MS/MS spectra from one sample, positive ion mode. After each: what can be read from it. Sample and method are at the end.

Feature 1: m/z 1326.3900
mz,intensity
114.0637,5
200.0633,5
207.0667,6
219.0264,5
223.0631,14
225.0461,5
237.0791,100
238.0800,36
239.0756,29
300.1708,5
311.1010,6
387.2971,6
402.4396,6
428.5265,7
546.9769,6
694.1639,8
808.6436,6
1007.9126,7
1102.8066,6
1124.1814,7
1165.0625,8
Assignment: Unassigned. Eluted at 1508 s.

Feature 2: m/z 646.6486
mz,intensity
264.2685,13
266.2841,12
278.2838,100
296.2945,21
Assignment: Ion formula C43H84NO2+; adduct and structure open. Likely class: Sphingolipids. Estimated probability 0.99. Eluted at 1529 s.
Peaks:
  296.2945 = C19H38NO+
  278.2838 = C19H36N+
  266.2841 = C18H36N+
  264.2685 = C18H34N+

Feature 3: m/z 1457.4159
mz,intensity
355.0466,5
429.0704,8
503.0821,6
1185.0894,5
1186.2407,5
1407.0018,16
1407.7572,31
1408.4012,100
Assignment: Not annotated. Eluted at 1537 s.

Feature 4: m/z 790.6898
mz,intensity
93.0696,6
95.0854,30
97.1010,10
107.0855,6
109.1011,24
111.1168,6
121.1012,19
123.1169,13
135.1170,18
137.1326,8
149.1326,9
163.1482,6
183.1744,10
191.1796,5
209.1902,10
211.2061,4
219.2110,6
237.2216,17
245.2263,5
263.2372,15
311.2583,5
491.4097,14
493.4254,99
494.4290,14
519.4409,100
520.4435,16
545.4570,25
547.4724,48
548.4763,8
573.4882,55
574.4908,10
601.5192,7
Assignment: triacylglycerol; TG 46:3; C49H88O6; [M+NH4]+. Sum composition; the individual chains are not resolved. Eluted at 1559 s.
Peaks:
  601.5192 = C39H69O4+
  573.4882 = C37H65O4+
  547.4724 = C35H63O4+
  545.4570 = C35H61O4+
  519.4409 = C33H59O4+
  493.4254 = C31H57O4+
  491.4097 = C31H55O4+
  311.2583 = C19H35O3+
  263.2372 = C18H31O+
  245.2263 = C18H29+
  237.2216 = C16H29O+
  219.2110 = C16H27+
  211.2061 = C14H27O+
  209.1902 = C14H25O+
  191.1796 = C14H23+
  183.1744 = C12H23O+
  163.1482 = C12H19+
  149.1326 = C11H17+
  137.1326 = C10H17+
  135.1170 = C10H15+
  123.1169 = C9H15+
  121.1012 = C9H13+
  111.1168 = C8H15+
  109.1011 = C8H13+
  107.0855 = C8H11+
  97.1010 = C7H13+
  95.0854 = C7H11+
  93.0696 = C7H9+

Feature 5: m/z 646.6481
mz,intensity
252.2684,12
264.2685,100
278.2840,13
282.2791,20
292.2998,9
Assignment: Head-group and chain ions give ceramide: Cer 18:1;O2/25:0, C43H85NO3, [M+H-H2O]+. Eluted at 1539 s.
Peaks:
  292.2998 = C20H38N+
  282.2791 = C18H36NO+
  278.2840 = C19H36N+
  264.2685 = C18H34N+
  252.2684 = C17H34N+

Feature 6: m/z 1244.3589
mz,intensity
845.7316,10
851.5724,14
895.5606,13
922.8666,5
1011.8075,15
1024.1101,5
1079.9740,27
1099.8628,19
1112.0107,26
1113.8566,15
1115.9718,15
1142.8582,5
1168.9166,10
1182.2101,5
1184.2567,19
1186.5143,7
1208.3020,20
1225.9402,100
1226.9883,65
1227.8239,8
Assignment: Unassigned. Eluted at 1553 s.

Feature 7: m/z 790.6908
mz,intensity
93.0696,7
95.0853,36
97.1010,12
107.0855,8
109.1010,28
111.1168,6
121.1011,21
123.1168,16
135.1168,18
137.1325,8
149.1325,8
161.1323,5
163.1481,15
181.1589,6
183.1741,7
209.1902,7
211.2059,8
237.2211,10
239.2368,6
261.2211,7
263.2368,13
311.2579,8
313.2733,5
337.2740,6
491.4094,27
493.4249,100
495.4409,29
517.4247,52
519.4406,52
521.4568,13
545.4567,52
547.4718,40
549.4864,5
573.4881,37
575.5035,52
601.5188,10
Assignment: [M+NH4]+ of TG 46:3, C49H88O6 (rule-based lipid annotation). Only the total of carbons and double bonds is known. Eluted at 1567 s.
Peaks:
  601.5188 = C39H69O4+
  575.5035 = C37H67O4+
  573.4881 = C37H65O4+
  549.4864 = C35H65O4+
  547.4718 = C35H63O4+
  545.4567 = C35H61O4+
  521.4568 = C33H61O4+
  519.4406 = C33H59O4+
  517.4247 = C33H57O4+
  495.4409 = C31H59O4+
  493.4249 = C31H57O4+
  491.4094 = C31H55O4+
  337.2740 = C21H37O3+
  313.2733 = C19H37O3+
  311.2579 = C19H35O3+
  263.2368 = C18H31O+
  261.2211 = C18H29O+
  239.2368 = C16H31O+
  237.2211 = C16H29O+
  211.2059 = C14H27O+
  209.1902 = C14H25O+
  183.1741 = C12H23O+
  181.1589 = C12H21O+
  163.1481 = C12H19+
  161.1323 = C12H17+
  149.1325 = C11H17+
  137.1325 = C10H17+
  135.1168 = C10H15+
  123.1168 = C9H15+
  121.1011 = C9H13+
  111.1168 = C8H15+
  109.1010 = C8H13+
  107.0855 = C8H11+
  97.1010 = C7H13+
  95.0853 = C7H11+
  93.0696 = C7H9+

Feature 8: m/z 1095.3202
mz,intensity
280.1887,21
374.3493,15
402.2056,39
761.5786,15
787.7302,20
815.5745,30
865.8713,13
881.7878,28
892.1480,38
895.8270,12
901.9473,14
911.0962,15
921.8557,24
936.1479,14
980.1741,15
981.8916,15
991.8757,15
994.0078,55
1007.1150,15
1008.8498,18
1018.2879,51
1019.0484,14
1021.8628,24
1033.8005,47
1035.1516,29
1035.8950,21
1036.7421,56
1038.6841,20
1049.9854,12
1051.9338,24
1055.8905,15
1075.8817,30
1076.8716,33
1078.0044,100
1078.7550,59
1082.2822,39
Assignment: Not annotated. Eluted at 1510 s.

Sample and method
Species: Homo sapiens
Instrument: LTQ Velos ETD
Clinical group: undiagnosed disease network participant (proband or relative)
Material: blood plasma
Method: LC-MS/MS lipidomics, positive mode
Study: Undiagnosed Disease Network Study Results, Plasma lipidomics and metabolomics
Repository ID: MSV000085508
